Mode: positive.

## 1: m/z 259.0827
92.8618 <1>,
107.0182 <1>,
117.1088 <1>,
170.0713 <1> <C10H8N3+ loss of C2H3NO3>,
188.0822 <17> <C10H10N3O+ loss of C2HNO2>,
214.0605 <1> <C11H8N3O2+ loss of CH3NO>,
216.0775 <3> <C11H10N3O2+ loss of HNCO>,
232.0721 <13> <C11H10N3O3+ loss of HCN>,
235.9140 <1>,
239.1497 <1>,
241.1963 <1>,
245.8218 <1>,
259.0828 <100> <C12H11N4O3+ (precursor)>
ID: C12H11N4O3+; most likely C12H10N4O3 as [M+H]+. No structure assigned. Class: Pteridines and derivatives. Estimated probability 0.97. tR 2.4 min.
Chance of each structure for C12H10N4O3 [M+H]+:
  10% 8-methoxy-7-methyl-1H-benzo[g]pteridine-2,4-dione, COc1cc2nc3[nH]c(=O)[nH]c(=O)c3nc2cc1C
  7% 11-hydroxylumichrome, Cc1cc2nc3[nH]c(=O)[nH]c(=O)c3nc2cc1CO
  83% none of these

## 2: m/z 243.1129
70.0656 <58> <C4H8N+>,
91.0543 <7> <C7H7+>,
118.0656 <9> <C8H8N+>,
121.9269 <4>,
125.0713 <4> <C6H9N2O+>,
215.1183 <100> <C13H15N2O+ loss of CO>,
243.1133 <78> <C14H15N2O2+ (precursor)>
ID: C14H15N2O2+; most likely C14H14N2O2 as [M+H]+. No structure assigned. Class: Carboxylic acids and derivatives. Estimated probability 0.85. tR 2.4 min.
Chance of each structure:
  41% O=C1NC(=Cc2ccccc2)C(=O)N2CCCC12 as [M+H]+
  10% cyclo(-L-Phe-D-6-Hyp), O=C1C(Cc2ccccc2)N=C(O)C2(O)CCCN12 as [M+H-H2O]+
  6% O=C1NC(C(O)c2ccccc2)C(=O)N2CCCC12 as [M+H-H2O]+
  4% Penicillatide B, O=C1NC(O)(Cc2ccccc2)C(=O)N2CCCC12 as [M+H-H2O]+
  39% none of these

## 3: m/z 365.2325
81.0702 <2> <C6H9+>,
93.0702 <2> <C7H9+>,
95.0856 <4> <C7H11+>,
105.0702 <3> <C8H9+>,
107.0856 <3> <C8H11+>,
119.0856 <4> <C9H11+>,
123.0806 <3> <C8H11O+>,
131.0856 <4> <C10H11+>,
133.1013 <4> <C10H13+>,
143.0857 <2> <C11H11+>,
145.1010 <4> <C11H13+>,
147.1172 <2> <C11H15+>,
155.0859 <2> <C12H11+>,
157.1014 <5> <C12H13+>,
159.1171 <4> <C12H15+>,
169.1013 <3> <C13H13+>,
171.1168 <2> <C13H15+>,
173.0966 <2> <C12H13O+>,
183.1173 <3> <C14H15+>,
187.1121 <4> <C13H15O+>,
197.1328 <2> <C15H17+>,
201.1270 <2> <C14H17O+>,
209.1334 <2>,
239.1795 <3> <C18H23+>,
257.1893 <3> <C18H25O+>,
265.1946 <2> <C20H25+>,
269.1897 <3> <C19H25O+ loss of C2H8O4>,
281.1899 <7> <C20H25O+ loss of CH8O4>,
283.2057 <7> <C20H27O+ loss of CH6O4>,
293.1904 <6> <C21H25O+ loss of H8O4>,
299.1998 <6> <C20H27O2+ loss of CH6O3>,
311.2005 <8> <C21H27O2+ loss of 3 H2O>,
317.2115 <10> <C20H29O3+ loss of CH4O2>,
329.2113 <6> <C21H29O3+ loss of 2 H2O>,
347.2221 <7> <C21H31O4+ loss of H2O>,
365.2328 <100> <C21H33O5+ (precursor)>
ID: C21H33O5+; most likely C21H32O5 as [M+H]+. No structure assigned. Class: Steroids and steroid derivatives. Estimated probability 0.90. tR 2.4 min.
Chance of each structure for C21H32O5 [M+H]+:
  20% Tetrahydrocortisone, CC12CCC(O)CC1CCC1C2C(=O)CC2(C)C1CCC2(O)C(=O)CO
  14% 18-Hydroxy-11-dehydrotetrahydrocorticosterone, CC12CCC(O)CC1CCC1C2C(=O)CC2(CO)C(C(=O)CO)CCC12
  66% none of these

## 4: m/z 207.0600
67.0547 <15> <C5H7+>,
84.9599 <10>,
95.0493 <9> <C6H7O+>,
125.0154 <100> <C7H6Cl+ loss of C5H6O>,
125.9864 <2>,
126.0190 <3>,
138.9947 <17> <C7H4ClO+ loss of C5H8>,
141.0103 <6> <C7H6ClO+ loss of C5H6>,
143.0858 <3>,
143.9971 <3>,
144.0934 <4>,
147.0806 <2>,
151.0311 <6> <C9H8Cl+ loss of C3H4O>,
153.0698 <5> <C12H9+ loss of H3ClO>,
154.0782 <5>,
161.0962 <2>,
163.0312 <14> <C10H8Cl+ loss of C2H4O>,
165.0103 <8> <C9H6ClO+ loss of C3H6>,
165.0469 <4> <C10H10Cl+ loss of C2H2O>,
172.0885 <3>,
175.0866 <2>,
177.0472 <2>,
179.0624 <47> <C11H12Cl+ loss of CO>,
180.0657 <3>,
189.0467 <10> <C12H10Cl+ loss of H2O>,
207.0575 <90> <C12H12ClO+ (precursor)>
ID: The ion is C12H12ClO+. Class: Benzene and substituted derivatives. Estimated probability 0.92. tR 2.4 min.

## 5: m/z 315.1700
55.0548 <25> <C4H7+>,
59.0496 <7> <C3H7O+>,
83.0493 <15> <C5H7O+>,
101.0598 <48> <C5H9O2+>,
107.0491 <2>,
109.0758 <12> <C6H9N2+>,
123.0439 <6> <C7H7O2+>,
149.0600 <2>,
215.1184 <77> <C13H15N2O+>,
216.1221 <3>,
297.1122 <6>,
297.1844 <2>,
315.1700 <100> <C18H23N2O3+ (precursor)>
ID: Tentative composition C18H23N2O3+. Estimated probability 0.70. tR 2.4 min.

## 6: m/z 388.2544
87.0442 <4> <C4H7O2+>,
89.0599 <100> <C4H9O2+ (*CCOCCO)>,
133.0861 <61> <C6H13O3+ (*CCOCCOCCO)>,
134.0895 <2>,
177.1122 <17> <C8H17O4+ (*CCOCCOCCOCCO)>,
283.1745 <3>,
371.2281 <17> <C16H35O9+ loss of NH3>
ID: Best structure, with high confidence: Octaethylene glycol, OCCOCCOCCOCCOCCOCCOCCOCCO (C16H34O9, [M+NH4]+). Class: Organooxygen compounds. Estimated probability 0.90. tR 2.5 min.
Chance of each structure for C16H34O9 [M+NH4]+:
  90% Octaethylene glycol, OCCOCCOCCOCCOCCOCCOCCOCCO
  10% none of these

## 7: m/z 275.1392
55.0549 <5> <C4H7+>,
84.0810 <50> <C5H10N+>,
93.0701 <8> <C7H9+>,
101.0594 <6> <C5H9O2+>,
112.0759 <94> <C6H10NO+>,
115.9200 <4>,
121.0650 <4> <C8H9O+>,
130.0656 <6> <C9H8N+>,
130.0862 <68> <C6H12NO2+>,
135.0809 <28> <C9H11O+>,
140.0707 <100> <C7H10NO2+>,
163.0754 <23> <C10H11O2+>,
181.0861 <22> <C10H13O3+ loss of C5H6N2>,
197.1307 <4>,
199.0969 <18>,
240.1960 <5>,
256.1903 <7>,
257.1299 <42> <C15H17N2O2+ loss of H2O>,
259.0995 <20>,
275.1395 <18> <C15H19N2O3+ (precursor)>
ID: C15H19N2O3+; most likely C15H18N2O3 as [M+H]+. No structure assigned. Estimated probability 0.93. tR 2.5 min.
Chance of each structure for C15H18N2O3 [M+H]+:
  10% O=C(O)CCCCNCC(=O)c1c[nH]c2ccccc12 (in silico)
  90% none of these

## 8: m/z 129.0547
55.0549 <100> <C4H7+ loss of C2H2O3>,
55.9350 <12>,
59.0497 <24> <C3H7O+ loss of C3H2O2>,
70.9422 <5>,
72.9375 <4>,
83.0494 <57> <C5H7O+ loss of CH2O2>,
84.0811 <6>,
88.9527 <9>,
88.9686 <4>,
101.0599 <30> <C5H9O2+ loss of CO>,
111.0443 <14> <C6H7O2+ loss of H2O>,
111.9685 <4>,
112.1125 <6>,
129.0548 <4> <C6H9O3+ (precursor)>
ID: C6H9O3+; most likely C6H8O3 as [M+H]+. No structure assigned. Class: Lactones. Estimated probability 0.80. tR 2.5 min.
Chance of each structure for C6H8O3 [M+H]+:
  14% Oxepane-2,7-dione, O=C1CCCCC(=O)O1
  86% none of these

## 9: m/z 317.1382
105.0699 <4>,
107.0501 <5> <C7H7O+>,
107.0859 <4>,
123.0443 <100> <C7H7O2+>,
137.0598 <6> <C8H9O2+>,
149.0601 <29> <C9H9O2+>,
151.0755 <6> <C9H11O2+>,
163.0752 <13> <C10H11O2+>,
175.0757 <75> <C11H11O2+>,
183.0151 <3>,
189.0917 <5> <C12H13O2+>,
217.1087 <7>,
245.1583 <4>,
281.1194 <4>,
299.1283 <37> <C18H19O4+ loss of H2O>
ID: The ion is C18H21O5+. Estimated probability 1.00. tR 2.5 min.

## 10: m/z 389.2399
60.0451 <4>,
86.0966 <100> <C5H12N+>,
87.0557 <4> <C3H7N2O+>,
164.0715 <4> <C9H10NO2+>,
173.1287 <73> <C8H17N2O2+>,
189.1237 <39> <C8H17N2O3+>,
201.1237 <35> <C9H17N2O3+>,
314.2097 <3>
ID: C17H33N4O6+; most likely C17H32N4O6 as [M+H]+. No structure assigned. Class: Polypeptides. Estimated probability 0.98. tR 2.6 min.
Chance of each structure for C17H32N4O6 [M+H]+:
  12% CC(C)CC(NC(=O)C(N)CO)C(=O)NC(CC(C)C)C(=O)NCC(=O)O (in silico)
  3% CCC(C)C(NC(=O)C(N)CO)C(=O)NC(CC(C)C)C(=O)NCC(=O)O (in silico)
  85% none of these

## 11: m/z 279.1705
69.0704 <3>,
70.0655 <3>,
72.0811 <9> <C4H10N+>,
86.0967 <100> <C5H12N+>,
108.0445 <3>,
114.0915 <35> <C6H12NO+>,
120.0811 <4> <C8H10N+>,
121.0650 <9> <C8H9O+>,
124.0871 <7>,
131.1182 <27> <C6H15N2O+>,
149.0596 <4>,
156.0114 <12>,
166.0867 <3>,
204.0444 <15>,
220.1346 <4>,
225.0050 <2>,
225.0822 <2>,
237.1599 <3>,
279.1695 <15> <C15H23N2O3+ (precursor)>
ID: C15H23N2O3+; most likely C15H22N2O3 as [M+H]+. No structure assigned. Class: Carboxylic acids and derivatives. Estimated probability 0.95. tR 2.6 min.
Chance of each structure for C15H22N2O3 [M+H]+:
  16% H-Ile-Phe, CCC(C)C(N)C(=O)NC(Cc1ccccc1)C(=O)O
  12% H-Leu-Phe-OH, CC(C)CC(N)C(=O)NC(Cc1ccccc1)C(=O)O
  72% none of these

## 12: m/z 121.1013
53.0392 <4>,
55.0549 <13> <C4H7+ loss of C5H6>,
67.0547 <8> <C5H7+ loss of C4H6>,
79.0546 <50> <C6H7+ loss of C3H6>,
84.9599 <31>,
91.0544 <13> <C7H7+ loss of C2H6>,
93.0701 <100> <C7H9+ loss of C2H4>,
94.0734 <3>,
97.0078 <9>,
102.9704 <3>,
103.0543 <7>,
105.0702 <14> <C8H9+ loss of CH4>,
119.0863 <2>,
121.1014 <63> <C9H13+ (precursor)>
ID: The ion is C9H13+. Estimated probability 1.00. tR 2.6 min.

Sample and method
Source: Rattus norvegicus
Mass spectrometer: Q Exactive
Preparation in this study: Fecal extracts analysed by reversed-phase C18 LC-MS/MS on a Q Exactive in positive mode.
Run details: material: feces; setting: normal light-dark cycle; treatment: prebiotic diet
Dataset: ONR Primary - Rat - fecal
